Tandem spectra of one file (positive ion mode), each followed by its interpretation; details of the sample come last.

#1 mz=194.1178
strong (>30%): 135.0442 [C8H7O2+] 194.1177 [C11H16NO2+ precursor]
medium (5-30%): 58.0656 [C3H8N+] 93.0699 [C7H9+] 107.0855 [C8H11+] 108.0811 [C7H10N+] 121.1027 136.0492 139.1119 [C9H15O+] 149.0981 167.1065 [C10H15O2+] 177.0569 182.0677
weak (<5%): 97.0657 [C6H9O+] 107.0503 109.9599 111.0453 191.0742
Identity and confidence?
The ion is C11H16NO2+. Estimated probability 0.99. It comes off at 161 s.
Ranked candidates for C11H16NO2 [M]+: (4-carboxyphenyl)methyl-trimethylazanium, C[N+](C)(C)Cc1ccc(C(=O)O)cc1, p=0.36; other, p=0.64

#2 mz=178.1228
strong (>30%): 119.0493 [C8H7O+] 178.1228 [C11H16NO+ precursor]
medium (5-30%): 58.0656 [C3H8N+] 88.0225 91.0542 [C7H7+] 155.9748
weak (<5%): 56.9657 120.0540 133.1031 151.1138 172.9547 174.9875
Annotation?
The ion is C11H16NO+. Estimated probability 1.00. It comes off at 162 s.
Ranked candidates for C11H16NO [M]+: (3-formylphenyl)methyl-trimethylazanium, C[N+](C)(C)Cc1cccc(C=O)c1, p=0.27; (2-formylphenyl)methyl-trimethylazanium, C[N+](C)(C)Cc1ccccc1C=O, p=0.27; trimethyl(phenacyl)azanium, C[N+](C)(C)CC(=O)c1ccccc1, p=0.16; (4-formylphenyl)methyl-trimethylazanium, C[N+](C)(C)Cc1ccc(C=O)cc1, p=0.04; other, p=0.26

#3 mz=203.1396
strong (>30%): 61.0401 71.0858 [C5H11+] 87.0554 [C3H7N2O+] 89.0346 [C2H5N2O2+] 114.1278 [C7H16N+] 126.0552 138.0569 142.1229 [C8H16NO+] 189.0788 203.1425
medium (5-30%): 55.0550 [C4H7+] 60.0447 [C2H6NO+] 81.0706 [C6H9+] 84.0445 84.0815 85.0399 [C3H5N2O+] 86.0974 99.0808 [C6H11O+] 107.0868 113.9651 125.0977 131.9758 143.1087 143.1276 144.0670 146.0621 161.0849 188.0734
Best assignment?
Formula C9H15NO3, ion [M+NH4]+. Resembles prima-1 (O=C1C2CCN(CC2)C1(CO)CO) but not peak for peak; possibly an isomer. Compound class: Organoheterocyclic compounds / Quinuclidines. It comes off at 118 s.

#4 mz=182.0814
strong (>30%): 113.9638 136.0760 [C8H10NO+] 164.0706 [C9H10NO2+]
medium (5-30%): 131.9745 137.0796 141.9587 159.9691 165.0742
weak (<5%): 72.9374
Identity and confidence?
Likely formula C9H11NO3 ([M+H]+, ion C9H12NO3+). Estimated probability 0.90. It comes off at 160 s.

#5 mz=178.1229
strong (>30%): 119.0492 [C8H7O+] 178.1227 [C11H16NO+ precursor]
medium (5-30%): 58.0656 [C3H8N+] 88.0217 91.0542 [C7H7+] 120.0541 155.9748 172.9525 174.9851
weak (<5%): 105.0710 [C8H9+]
Best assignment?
The ion is C11H16NO+. Estimated probability 1.00. It comes off at 139 s.
Ranked candidates for C11H16NO [M]+: (3-formylphenyl)methyl-trimethylazanium, C[N+](C)(C)Cc1cccc(C=O)c1, p=0.28; (2-formylphenyl)methyl-trimethylazanium, C[N+](C)(C)Cc1ccccc1C=O, p=0.27; trimethyl(phenacyl)azanium, C[N+](C)(C)CC(=O)c1ccccc1, p=0.16; (4-formylphenyl)methyl-trimethylazanium, C[N+](C)(C)Cc1ccc(C=O)cc1, p=0.04; other, p=0.25

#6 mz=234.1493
strong (>30%): 234.1487 [C14H20NO2+ precursor]
medium (5-30%): 59.0496 [C3H7O+] 148.0757 [C9H10NO+] 176.1069 [C11H14NO+] 188.1072 [C12H14NO+] 192.1385 [C12H18NO+] 216.1382 [C14H18NO+] 217.1449 [C14H19NO+•]
weak (<5%): 57.0706 [C4H9+] 84.0815 [C5H10N+] 86.0972 [C5H12N+] 88.0223 120.0816 [C8H10N+] 122.0612 130.1240 137.0853 147.0695 149.0802 150.0920 [C9H12NO+] 162.0927 163.1005 164.1094 177.1132 179.1092 190.1257 192.1029 [C11H14NO2+] 193.1449 201.1179
Best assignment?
The ion is C14H20NO2+. Estimated probability 0.97. It comes off at 129 s.

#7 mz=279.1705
strong (>30%): 86.0965 [C5H12N+] 120.0809 [C8H10N+]
medium (5-30%): 70.0654 [C4H8N+] 121.0843 149.0235 [C8H5O3+] 166.0865 [C9H12NO2+] 279.1704 [C15H23N2O3+ precursor]
weak (<5%): 201.1271 [C14H17O+]
Identity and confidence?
Putatively H-Leu-Phe-OH (C15H22N2O3, [M+H]+): CC(C)CC(N)C(=O)NC(Cc1ccccc1)C(=O)O Alternative with the same formula: H-Phe-Leu-OH (CC(C)CC(NC(=O)C(N)Cc1ccccc1)C(=O)O). (Carboxylic acids and derivatives). It comes off at 137 s.

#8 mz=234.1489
strong (>30%): 216.1383 [C14H18NO+] 234.1487 [C14H20NO2+ precursor]
medium (5-30%): 59.0496 [C3H7O+] 109.1024 148.0758 [C9H10NO+] 155.1066 [C9H15O2+] 173.1174 176.1072 [C11H14NO+] 188.1099 192.1383 [C12H18NO+] 201.1138 [C13H15NO+•] 212.0883
weak (<5%): 56.9656 57.0707 [C4H9+] 88.0224 120.0819 [C8H10N+] 137.0856 147.0696 149.0804 150.0934 164.1083 177.1132 179.1091 190.1248 192.1052 193.1448 217.1444 218.1205
Annotation?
The ion is C14H20NO2+. Estimated probability 0.99. It comes off at 155 s.

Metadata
Species: Mus musculus
Acquired on: Q-Exactive
Preparation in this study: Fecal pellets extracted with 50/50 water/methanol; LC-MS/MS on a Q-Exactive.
This injection: cage: 3; latitude and longitude as deposited: 32.84 N, 117.26 W; material: feces; genotype: LDLR knockout; time: collection 2; extract: 50/50 water/methanol; setting: On counter; treatment: room air control; dose: 8 weeks; medium: high-fat diet
Title: Mouse Fecal Metabolites
Accession: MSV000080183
